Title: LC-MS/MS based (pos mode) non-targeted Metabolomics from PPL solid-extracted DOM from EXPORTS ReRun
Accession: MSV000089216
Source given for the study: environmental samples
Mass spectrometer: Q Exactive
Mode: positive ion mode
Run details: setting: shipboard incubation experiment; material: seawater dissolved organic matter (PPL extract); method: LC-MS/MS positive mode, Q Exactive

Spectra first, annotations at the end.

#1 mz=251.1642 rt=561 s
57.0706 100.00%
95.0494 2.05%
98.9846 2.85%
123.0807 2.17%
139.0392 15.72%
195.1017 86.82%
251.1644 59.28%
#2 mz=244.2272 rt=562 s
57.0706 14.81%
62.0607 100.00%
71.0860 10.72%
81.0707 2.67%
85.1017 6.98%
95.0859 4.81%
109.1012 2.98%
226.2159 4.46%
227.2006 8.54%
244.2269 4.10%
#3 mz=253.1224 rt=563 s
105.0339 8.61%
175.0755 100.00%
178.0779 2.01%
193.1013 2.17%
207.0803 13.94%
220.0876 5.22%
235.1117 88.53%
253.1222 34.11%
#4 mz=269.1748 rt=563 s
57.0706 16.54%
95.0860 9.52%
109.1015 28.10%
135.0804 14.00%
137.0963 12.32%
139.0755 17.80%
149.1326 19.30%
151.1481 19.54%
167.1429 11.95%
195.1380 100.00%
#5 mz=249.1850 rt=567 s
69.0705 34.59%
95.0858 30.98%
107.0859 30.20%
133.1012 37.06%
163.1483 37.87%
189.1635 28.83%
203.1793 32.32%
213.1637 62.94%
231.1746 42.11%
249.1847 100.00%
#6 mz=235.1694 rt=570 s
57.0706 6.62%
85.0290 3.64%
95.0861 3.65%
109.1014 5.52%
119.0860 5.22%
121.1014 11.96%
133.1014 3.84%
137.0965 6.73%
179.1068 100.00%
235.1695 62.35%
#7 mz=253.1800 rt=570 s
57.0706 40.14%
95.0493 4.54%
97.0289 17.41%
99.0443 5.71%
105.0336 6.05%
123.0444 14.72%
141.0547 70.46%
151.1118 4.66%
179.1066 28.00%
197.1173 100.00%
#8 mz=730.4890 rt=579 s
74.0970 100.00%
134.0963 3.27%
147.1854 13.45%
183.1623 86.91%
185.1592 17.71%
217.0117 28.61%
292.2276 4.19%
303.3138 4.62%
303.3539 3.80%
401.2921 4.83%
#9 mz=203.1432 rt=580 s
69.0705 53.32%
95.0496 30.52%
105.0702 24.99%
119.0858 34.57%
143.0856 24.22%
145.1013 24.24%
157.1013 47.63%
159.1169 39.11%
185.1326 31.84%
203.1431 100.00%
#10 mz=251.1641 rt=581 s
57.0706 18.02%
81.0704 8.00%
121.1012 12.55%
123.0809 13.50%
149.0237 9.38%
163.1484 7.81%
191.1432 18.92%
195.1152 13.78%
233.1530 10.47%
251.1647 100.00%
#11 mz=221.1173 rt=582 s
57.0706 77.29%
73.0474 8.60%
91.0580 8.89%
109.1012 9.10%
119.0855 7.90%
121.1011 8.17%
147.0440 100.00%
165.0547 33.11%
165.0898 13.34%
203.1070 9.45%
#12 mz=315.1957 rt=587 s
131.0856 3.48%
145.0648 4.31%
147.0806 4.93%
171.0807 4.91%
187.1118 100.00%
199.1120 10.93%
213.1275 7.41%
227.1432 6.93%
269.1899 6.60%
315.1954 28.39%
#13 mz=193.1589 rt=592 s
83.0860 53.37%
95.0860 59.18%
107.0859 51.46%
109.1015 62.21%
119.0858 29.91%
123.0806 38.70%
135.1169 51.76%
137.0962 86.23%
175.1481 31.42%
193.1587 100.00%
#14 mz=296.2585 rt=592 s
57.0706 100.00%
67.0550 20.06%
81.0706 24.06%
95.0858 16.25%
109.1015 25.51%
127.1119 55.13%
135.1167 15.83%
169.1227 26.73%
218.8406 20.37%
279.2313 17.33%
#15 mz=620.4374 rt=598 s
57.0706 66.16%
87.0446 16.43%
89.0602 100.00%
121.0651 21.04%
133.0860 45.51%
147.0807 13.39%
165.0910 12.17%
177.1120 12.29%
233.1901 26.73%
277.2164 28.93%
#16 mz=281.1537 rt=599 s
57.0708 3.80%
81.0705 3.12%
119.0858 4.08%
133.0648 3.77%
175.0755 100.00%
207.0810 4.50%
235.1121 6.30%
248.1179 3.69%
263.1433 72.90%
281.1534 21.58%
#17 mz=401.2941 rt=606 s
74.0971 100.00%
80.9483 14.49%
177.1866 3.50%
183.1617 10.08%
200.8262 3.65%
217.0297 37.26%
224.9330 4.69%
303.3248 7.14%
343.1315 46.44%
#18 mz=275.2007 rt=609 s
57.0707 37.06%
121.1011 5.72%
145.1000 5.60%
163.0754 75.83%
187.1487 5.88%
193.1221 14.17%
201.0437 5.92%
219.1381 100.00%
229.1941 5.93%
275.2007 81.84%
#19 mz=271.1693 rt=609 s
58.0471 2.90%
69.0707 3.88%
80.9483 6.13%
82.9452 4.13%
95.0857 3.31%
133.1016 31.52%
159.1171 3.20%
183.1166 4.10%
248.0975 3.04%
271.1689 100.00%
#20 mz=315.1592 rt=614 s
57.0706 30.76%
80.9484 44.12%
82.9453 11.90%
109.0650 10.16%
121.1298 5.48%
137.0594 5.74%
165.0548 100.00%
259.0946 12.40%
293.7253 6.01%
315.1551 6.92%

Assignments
1 (251.1642): 3,5-Di-Tert-Butyl-4-Hydroxybenzoic Acid, C15H22O3, [M+H]+, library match (level 2). SMILES CC(C)(C)c1cc(C(=O)O)cc(C(C)(C)C)c1O.
Fragment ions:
  57.0706 C4H9+ from *C(C)(C)C
  95.0494 C6H7O+
  139.0392 C7H7O3+
  195.1017 C11H15O3+ from *c1cc(C(=O)O)cc(C(C)(C)C)c1O
  251.1644 C15H23O3+ precursor
2 (244.2272): [M+H]+ of C14H29NO2: N-lauroylethanolamine, CCCCCCCCCCCC(=O)NCCO, or an isomer much like it.
Structure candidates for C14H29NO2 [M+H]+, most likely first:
  N-lauroylethanolamine, CCCCCCCCCCCC(=O)NCCO 93%
  something else 7%
Fragment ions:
  57.0706 C4H9+
  62.0607 C2H8NO+
  71.0860 C5H11+
  85.1017 C6H13+
  95.0859 C7H11+
  227.2006 C14H27O2+
  244.2269 C14H30NO2+ precursor
3 (253.1224): C17H17O2+; most likely C17H16O2 as [M+H]+. No structure assigned.
Fragment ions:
  105.0339 C7H5O+
  175.0755 C11H11O2+
  207.0803 C15H11O+
  235.1117 C17H15O+
  253.1222 C17H17O2+ precursor
4 (269.1748): C15H25O4+; most likely C15H24O4 as [M+H]+. No structure assigned.
Fragment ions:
  57.0706 C4H9+
  95.0860 C7H11+
  109.1015 C8H13+
  135.0804 C9H11O+
  137.0963 C9H13O+
  139.0755 C8H11O2+
  149.1326 C11H17+
  151.1481 C11H19+
  167.1429 C11H19O+
  195.1380 C12H19O2+
5 (249.1850): Composition C16H25O2+; not identified further.
Fragment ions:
  69.0705 C5H9+
  95.0858 C7H11+
  107.0859 C8H11+
  133.1012 C10H13+
  163.1483 C12H19+
  189.1635 C14H21+
  203.1793 C15H23+
  213.1637 C16H21+
  231.1746 C16H23O+
  249.1847 C16H25O2+ precursor
6 (235.1694): Composition C15H23O2+; not identified further.
Fragment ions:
  57.0706 C4H9+
  109.1014 C8H13+
  119.0860 C9H11+
  121.1014 C9H13+
  137.0965 C9H13O+
  179.1068 C11H15O2+
  235.1695 C15H23O2+ precursor
7 (253.1800): C15H25O3+; most likely C15H24O3 as [M+H]+. No structure assigned.
Structure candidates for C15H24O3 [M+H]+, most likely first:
  5,7-ditert-butyl-8-oxabicyclo[3.2.1]octane-3,6-dione, CC(C)(C)C1C(=O)C2(C(C)(C)C)CC(=O)CC1O2 9%
  CC(C)(C)CC(=O)C=CC=CC(=O)OC(C)(C)C (in silico) 4%
  something else 87%
Fragment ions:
  57.0706 C4H9+
  95.0493 C6H7O+
  97.0289 C5H5O2+
  99.0443 C5H7O2+
  105.0336 C7H5O+
  123.0444 C7H7O2+
  141.0547 C7H9O3+
  151.1118 C10H15O+
  179.1066 C11H15O2+
  197.1173 C11H17O3+
8 (730.4890): Unassigned.
9 (203.1432): Composition C14H19O+; not identified further.
Fragment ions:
  69.0705 C5H9+
  95.0496 C6H7O+
  105.0702 C8H9+
  119.0858 C9H11+
  143.0856 C11H11+
  145.1013 C11H13+
  157.1013 C12H13+
  159.1169 C12H15+
  185.1326 C14H17+
  203.1431 C14H19O+ precursor
10 (251.1641): C15H23O3+; most likely C15H22O3 as [M+H]+. No structure assigned.
Structure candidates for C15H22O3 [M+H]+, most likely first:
  (4-but-2-enoyl-3,5,5-trimethylcyclohex-2-en-1-yl) acetate, CC=CC(=O)C1C(C)=CC(OC(C)=O)CC1(C)C 7%
  3,5-Di-Tert-Butyl-4-Hydroxybenzoic Acid, CC(C)(C)c1cc(C(=O)O)cc(C(C)(C)C)c1O 4%
  something else 89%
Fragment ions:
  57.0706 C4H9+
  81.0704 C6H9+
  121.1012 C9H13+
  123.0809 C8H11O+
  163.1484 C12H19+
  191.1432 C13H19O+
  251.1647 C15H23O3+ precursor
11 (221.1173): C13H17O3+; most likely C13H16O3 as [M+H]+. No structure assigned. Class: Cinnamic acids and derivatives.
Structure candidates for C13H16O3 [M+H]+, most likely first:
  3-(3-tert-butyl-4-hydroxyphenyl)prop-2-enoic acid, CC(C)(C)c1cc(C=CC(=O)O)ccc1O 47%
  3-(4-butoxyphenyl)prop-2-enoic acid, CCCCOc1ccc(C=CC(=O)O)cc1 6%
  3-(5-tert-butyl-2-hydroxyphenyl)prop-2-enoic acid, CC(C)(C)c1ccc(O)c(C=CC(=O)O)c1 5%
  3-[4-(2-methylpropoxy)phenyl]prop-2-enoic acid, CC(C)COc1ccc(C=CC(=O)O)cc1 4%
  something else 38%
Fragment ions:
  57.0706 C4H9+
  109.1012 C8H13+
  119.0855 C9H11+
  121.1011 C9H13+
  147.0440 C9H7O2+
  165.0547 C9H9O3+
  203.1070 C13H15O2+
12 (315.1957): Putatively 1,4a-dimethyl-9-oxo-7-propan-2-yl-3,4,10,10a-tetrahydro-2H-phenanthrene-1-carboxylic acid (C20H26O3, [M+H]+): CC(C)c1ccc2c(c1)C(=O)CC1C(C)(C(=O)O)CCCC21C.
Fragment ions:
  131.0856 C10H11+
  145.0648 C10H9O+
  147.0806 C10H11O+
  171.0807 C12H11O+
  187.1118 C13H15O+
  199.1120 C14H15O+
  213.1275 C15H17O+
  227.1432 C16H19O+
  269.1899 C19H25O+
  315.1954 C20H27O3+ precursor
13 (193.1589): C13H21O+; most likely C13H20O as [M+H]+. No structure assigned.
Structure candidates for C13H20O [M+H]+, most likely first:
  beta-ionone, CC(=O)C=CC1=C(C)CCCC1(C)C 29%
  2-methyl-3-(2,6,6-trimethylcyclohex-2-en-1-yl)prop-2-enal, CC(C=O)=CC1C(C)=CCCC1(C)C 4%
  3a,6-dimethyl-6a-propan-2-yl-3,4-dihydro-1H-pentalen-2-one, CC1=CCC2(C)CC(=O)CC12C(C)C 4%
  CC(C)=C1CCC2(C)CC(=O)CC12C 3%
  something else 60%
Fragment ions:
  83.0860 C6H11+
  95.0860 C7H11+
  107.0859 C8H11+
  109.1015 C8H13+
  119.0858 C9H11+
  123.0806 C8H11O+
  135.1169 C10H15+
  137.0962 C9H13O+
  175.1481 C13H19+
  193.1587 C13H21O+ precursor
14 (296.2585): Composition C18H34NO2+; not identified further.
Fragment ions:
  57.0706 C4H9+
  67.0550 C5H7+
  81.0706 C6H9+
  95.0858 C7H11+
  109.1015 C8H13+
  127.1119 C8H15O+
  135.1167 C10H15+
  169.1227 C10H17O2+
15 (620.4374): C32H62NO10+; most likely C32H58O10 as [M+NH4]+. No structure assigned.
Structure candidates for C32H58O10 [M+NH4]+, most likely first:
  Igepal CA, CC(C)(C)CC(C)(C)c1ccc(OCCOCCOCCOCCOCCOCCOCCOCCOCCO)cc1 48%
  CCCCCCCCc1ccc(OCCOCCOCCOCCOCCOCCOCCOCCOCCO)cc1 10%
  something else 42%
Fragment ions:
  57.0706 C4H9+
  87.0446 C4H7O2+
  89.0602 C4H9O2+
  121.0651 C8H9O+
  133.0860 C6H13O3+
  147.0807 C10H11O+
  165.0910 C10H13O2+
  177.1120 C8H17O4+
  233.1901 C16H25O+
  277.2164 C18H29O2+
16 (281.1537): C19H21O2+; most likely C19H20O2 as [M+H]+. No structure assigned.
Fragment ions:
  119.0858 C9H11+
  175.0755 C11H11O2+
  207.0810 C15H11O+
  235.1121 C17H15O+
  263.1433 C19H19O+
  281.1534 C19H21O2+ precursor
17 (401.2941): Unassigned.
18 (275.2007): C18H27O2+; most likely C18H26O2 as [M+H]+. No structure assigned. Class: Benzene and substituted derivatives.
Structure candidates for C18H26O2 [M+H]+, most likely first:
  4-(3,5-ditert-butyl-4-hydroxyphenyl)but-3-en-2-one, CC(=O)C=Cc1cc(C(C)(C)C)c(O)c(C(C)(C)C)c1 20%
  3-(3,5-ditert-butyl-4-hydroxyphenyl)-2-methylprop-2-enal, CC(C=O)=Cc1cc(C(C)(C)C)c(O)c(C(C)(C)C)c1 15%
  something else 65%
Fragment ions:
  57.0707 C4H9+
  121.1011 C9H13+
  163.0754 C10H11O2+
  187.1487 C14H19+
  193.1221 C12H17O2+
  219.1381 C14H19O2+
  275.2007 C18H27O2+ precursor
19 (271.1693): Composition C18H23O2+; not identified further.
Structure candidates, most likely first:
  6beta-hydroxyestradiol-17beta, CC12CCC3c4ccc(O)cc4C(O)CC3C1CCC2O as [M+H-H2O]+ 25%
  2-[4-[(4-propan-2-ylphenyl)methoxy]phenyl]ethanol, CC(C)c1ccc(COc2ccc(CCO)cc2)cc1 as [M+H]+ 4%
  something else 71%
Fragment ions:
  69.0707 C5H9+
  95.0857 C7H11+
  133.1016 C10H13+
  159.1171 C12H15+
  183.1166 C14H15+
  271.1689 C18H23O2+ precursor
20 (315.1592): C19H23O4+; most likely C19H22O4 as [M+H]+. No structure assigned.
Fragment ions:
  57.0706 C4H9+
  109.0650 C7H9O+
  137.0594 C8H9O2+
  165.0548 C9H9O3+
